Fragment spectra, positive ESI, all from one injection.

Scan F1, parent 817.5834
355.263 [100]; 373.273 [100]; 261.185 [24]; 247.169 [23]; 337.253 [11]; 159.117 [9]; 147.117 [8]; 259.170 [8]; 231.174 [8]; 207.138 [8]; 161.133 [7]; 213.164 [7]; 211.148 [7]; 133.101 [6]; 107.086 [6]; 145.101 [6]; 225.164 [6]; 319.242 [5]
Composition C48H81O10+; not identified further. Likely class: Steroids and steroid derivatives. Confidence 1.00. It comes off at 771 s.
Chance of each structure for C24H40O5 [2M+H]+: cholic acid, CC(CCC(=O)O)C1CCC2C3C(O)CC4CC(O)CCC4(C)C3CC(O)C12C: 0.30; not listed: 0.70
Annotated peaks: 107.086 = C8H11+; 133.101 = C10H13+; 145.101 = C11H13+; 147.117 = C11H15+; 159.117 = C12H15+; 161.133 = C12H17+; 207.138 = C13H19O2+; 211.148 = C16H19+; 213.164 = C16H21+; 225.164 = C17H21+; 231.174 = C16H23O+; 247.169 = C16H23O2+; 259.170 = C17H23O2+; 261.185 = C17H25O2+; 319.242 = C24H31+; 337.253 = C24H33O+; 355.263 = C24H35O2+; 373.273 = C24H37O3+

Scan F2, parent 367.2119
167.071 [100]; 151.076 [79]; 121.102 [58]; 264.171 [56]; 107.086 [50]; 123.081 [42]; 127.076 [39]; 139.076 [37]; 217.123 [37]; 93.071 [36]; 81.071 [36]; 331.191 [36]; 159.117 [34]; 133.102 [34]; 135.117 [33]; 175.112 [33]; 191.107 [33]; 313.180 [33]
Composition C20H31O6+; not identified further. Confidence 0.99. It comes off at 771 s.
Annotated peaks: 81.071 = C6H9+; 93.071 = C7H9+; 107.086 = C8H11+; 121.102 = C9H13+; 123.081 = C8H11O+; 127.076 = C7H11O2+; 133.102 = C10H13+; 135.117 = C10H15+; 139.076 = C8H11O2+; 151.076 = C9H11O2+; 159.117 = C12H15+; 167.071 = C9H11O3+; 175.112 = C12H15O+ (C8H16O5 lost); 191.107 = C12H15O2+ (C8H16O4 lost); 217.123 = C14H17O2+ (C6H14O4 lost); 313.180 = C20H25O3+ (3 H2O lost); 331.191 = C20H27O4+ (2 H2O lost)

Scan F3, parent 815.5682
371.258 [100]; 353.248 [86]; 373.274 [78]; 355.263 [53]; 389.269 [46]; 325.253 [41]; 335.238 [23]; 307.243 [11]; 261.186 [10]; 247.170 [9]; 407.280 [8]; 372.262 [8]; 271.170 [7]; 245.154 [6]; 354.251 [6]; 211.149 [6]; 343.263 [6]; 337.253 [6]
Unknown. It comes off at 771 s.

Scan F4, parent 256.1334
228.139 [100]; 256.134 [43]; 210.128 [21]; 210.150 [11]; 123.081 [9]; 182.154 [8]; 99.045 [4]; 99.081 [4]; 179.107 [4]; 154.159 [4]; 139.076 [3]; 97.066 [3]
Likely formula C16H17NO2 ([M+H]+, ion C16H18NO2+). Confidence 0.93. It comes off at 771 s.
Chance of each structure for C16H17NO2 [M+H]+: 4-cyclohexylquinoline-2-carboxylic acid, O=C(O)c1cc(C2CCCCC2)c2ccccc2n1: 0.21; 6-(4-butylphenyl)pyridine-2-carboxylic acid, CCCCc1ccc(-c2cccc(C(=O)O)n2)cc1: 0.04; not listed: 0.75
Annotated peaks: 99.045 = C5H7O2+ (C11H11N lost); 99.081 = C6H11O+ (C10H7NO lost); 123.081 = C8H11O+ (C8H7NO lost); 179.107 = C11H15O2+ (C5H3N lost); 210.128 = C15H16N+ (CH2O2 lost); 228.139 = C15H18NO+ (CO lost); 256.134 = C16H18NO2+ (precursor)

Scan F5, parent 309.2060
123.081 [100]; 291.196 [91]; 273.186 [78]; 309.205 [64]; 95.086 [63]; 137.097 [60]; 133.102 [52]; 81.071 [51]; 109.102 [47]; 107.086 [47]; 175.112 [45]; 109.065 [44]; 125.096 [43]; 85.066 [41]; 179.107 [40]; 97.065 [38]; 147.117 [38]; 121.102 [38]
Composition C18H29O4+; not identified further. Confidence 1.00. It comes off at 772 s.
Annotated peaks: 81.071 = C6H9+; 85.066 = C5H9O+; 95.086 = C7H11+; 97.065 = C6H9O+; 107.086 = C8H11+; 109.065 = C7H9O+; 109.102 = C8H13+; 121.102 = C9H13+ (C9H16O4 lost); 123.081 = C8H11O+ (C10H18O3 lost); 125.096 = C8H13O+ (C10H16O3 lost); 133.102 = C10H13+ (C8H16O4 lost); 137.097 = C9H13O+ (C9H16O3 lost); 147.117 = C11H15+ (C7H14O4 lost); 175.112 = C12H15O+ (C6H14O3 lost); 179.107 = C11H15O2+ (C7H14O2 lost); 273.186 = C18H25O2+ (2 H2O lost); 291.196 = C18H27O3+ (H2O lost); 309.205 = C18H29O4+ (precursor)

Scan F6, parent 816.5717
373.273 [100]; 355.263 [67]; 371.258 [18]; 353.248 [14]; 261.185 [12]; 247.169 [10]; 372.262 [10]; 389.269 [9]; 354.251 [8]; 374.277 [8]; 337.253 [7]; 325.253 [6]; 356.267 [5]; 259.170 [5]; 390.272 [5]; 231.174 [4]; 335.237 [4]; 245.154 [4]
Unassigned. It comes off at 772 s.

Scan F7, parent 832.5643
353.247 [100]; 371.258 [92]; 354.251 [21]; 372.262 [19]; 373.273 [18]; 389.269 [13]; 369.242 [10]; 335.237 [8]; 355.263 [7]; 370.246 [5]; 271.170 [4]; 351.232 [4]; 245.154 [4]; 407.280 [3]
No confident match or formula. It comes off at 773 s.

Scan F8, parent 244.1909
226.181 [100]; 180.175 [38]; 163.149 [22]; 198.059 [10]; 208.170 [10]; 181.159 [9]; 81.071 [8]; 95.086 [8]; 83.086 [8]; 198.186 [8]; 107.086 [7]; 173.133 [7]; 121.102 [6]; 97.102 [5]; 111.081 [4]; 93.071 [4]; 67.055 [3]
Likely formula C13H25NO3 ([M+H]+, ion C13H26NO3+). Likely class: Fatty Acyls. Confidence 0.98. It comes off at 773 s.
Chance of each structure for C13H25NO3 [M+H]+: 13-amino-13-oxotridecanoic acid, NC(=O)CCCCCCCCCCCC(=O)O (in silico): 0.21; not listed: 0.79
Annotated peaks: 81.071 = C6H9+ (C7H17NO3 lost); 83.086 = C6H11+ (C7H15NO3 lost); 95.086 = C7H11+ (C6H15NO3 lost); 97.102 = C7H13+ (C6H13NO3 lost); 107.086 = C8H11+ (C5H15NO3 lost); 121.102 = C9H13+ (C4H13NO3 lost); 163.149 = C12H19+ (CH7NO3 lost); 173.133 = C13H17+ (H9NO3 lost); 180.175 = C12H22N+ (CH2O2 + H2O lost); 181.159 = C12H21O+ (CH5NO2 lost); 198.186 = C12H24NO+ (CH2O2 lost); 208.170 = C13H22NO+ (2 H2O lost); 226.181 = C13H24NO2+ (H2O lost)

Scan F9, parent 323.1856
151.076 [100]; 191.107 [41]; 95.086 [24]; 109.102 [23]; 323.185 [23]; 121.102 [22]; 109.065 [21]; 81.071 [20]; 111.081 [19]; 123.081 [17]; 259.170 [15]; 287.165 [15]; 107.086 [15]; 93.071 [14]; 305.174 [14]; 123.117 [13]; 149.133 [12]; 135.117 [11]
Likely formula C18H26O5 ([M+H]+, ion C18H27O5+). Confidence 0.84. It comes off at 774 s.
Annotated peaks: 81.071 = C6H9+; 93.071 = C7H9+; 95.086 = C7H11+; 107.086 = C8H11+; 109.065 = C7H9O+; 109.102 = C8H13+; 111.081 = C7H11O+; 121.102 = C9H13+; 123.081 = C8H11O+; 123.117 = C9H15+; 135.117 = C10H15+ (C8H12O5 lost); 149.133 = C11H17+ (C7H10O5 lost); 151.076 = C9H11O2+ (C9H16O3 lost); 191.107 = C12H15O2+ (C6H12O3 lost); 259.170 = C17H23O2+ (CH2O2 + H2O lost); 287.165 = C18H23O3+ (2 H2O lost); 323.185 = C18H27O5+ (precursor)

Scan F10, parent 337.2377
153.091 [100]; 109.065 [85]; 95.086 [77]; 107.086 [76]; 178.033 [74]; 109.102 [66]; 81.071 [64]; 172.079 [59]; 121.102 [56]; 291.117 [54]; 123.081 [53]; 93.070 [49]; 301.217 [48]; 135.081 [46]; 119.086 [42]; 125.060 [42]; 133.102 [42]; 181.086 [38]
Likely formula C20H32O4 ([M+H]+, ion C20H33O4+). Confidence 0.72. It comes off at 774 s.
Annotated peaks: 81.071 = C6H9+; 93.070 = C7H9+; 95.086 = C7H11+; 107.086 = C8H11+; 109.065 = C7H9O+; 109.102 = C8H13+; 119.086 = C9H11+; 121.102 = C9H13+; 123.081 = C8H11O+; 125.060 = C7H9O2+; 133.102 = C10H13+; 135.081 = C9H11O+; 153.091 = C9H13O2+ (C11H20O2 lost); 181.086 = C10H13O3+ (C10H20O lost); 301.217 = C20H29O2+ (2 H2O lost)

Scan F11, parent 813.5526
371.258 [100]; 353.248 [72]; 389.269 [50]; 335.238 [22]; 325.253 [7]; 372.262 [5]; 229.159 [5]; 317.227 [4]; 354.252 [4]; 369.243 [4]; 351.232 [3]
Composition C48H77O10+; not identified further. Likely class: Steroids and steroid derivatives. Confidence 1.00. It comes off at 775 s.
Annotated peaks: 229.159 = C16H21O+; 317.227 = C24H29+; 325.253 = C23H33O+; 335.238 = C24H31O+; 353.248 = C24H33O2+; 371.258 = C24H35O3+; 389.269 = C24H37O4+

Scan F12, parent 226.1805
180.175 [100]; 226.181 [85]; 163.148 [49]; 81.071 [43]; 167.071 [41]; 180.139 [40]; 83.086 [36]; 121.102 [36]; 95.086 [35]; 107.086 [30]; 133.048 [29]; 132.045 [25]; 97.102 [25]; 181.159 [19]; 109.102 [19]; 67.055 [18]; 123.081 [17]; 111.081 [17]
Composition C13H24NO2+; not identified further. Confidence 1.00. It comes off at 775 s.
Annotated peaks: 67.055 = C5H7+ (C8H17NO2 lost); 81.071 = C6H9+ (C7H15NO2 lost); 83.086 = C6H11+ (C7H13NO2 lost); 95.086 = C7H11+ (C6H13NO2 lost); 97.102 = C7H13+ (C6H11NO2 lost); 107.086 = C8H11+ (C5H13NO2 lost); 109.102 = C8H13+ (C5H11NO2 lost); 111.081 = C7H11O+ (C6H13NO lost); 121.102 = C9H13+ (C4H11NO2 lost); 123.081 = C8H11O+ (C5H13NO lost); 163.148 = C12H19+ (CH5NO2 lost); 180.139 = C11H18NO+ (C2H6O lost); 180.175 = C12H22N+ (CH2O2 lost); 181.159 = C12H21O+ (CH3NO lost); 226.181 = C13H24NO2+ (precursor)

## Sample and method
Species: Mus musculus
Acquired on: Q-Exactive
Study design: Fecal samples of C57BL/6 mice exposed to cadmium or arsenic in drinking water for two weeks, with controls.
Medium: drinking water
Method: nanoLC Q-Exactive positive DDA
Strain: C57BL/6
Material: feces
Time: 2 weeks exposure
Dataset: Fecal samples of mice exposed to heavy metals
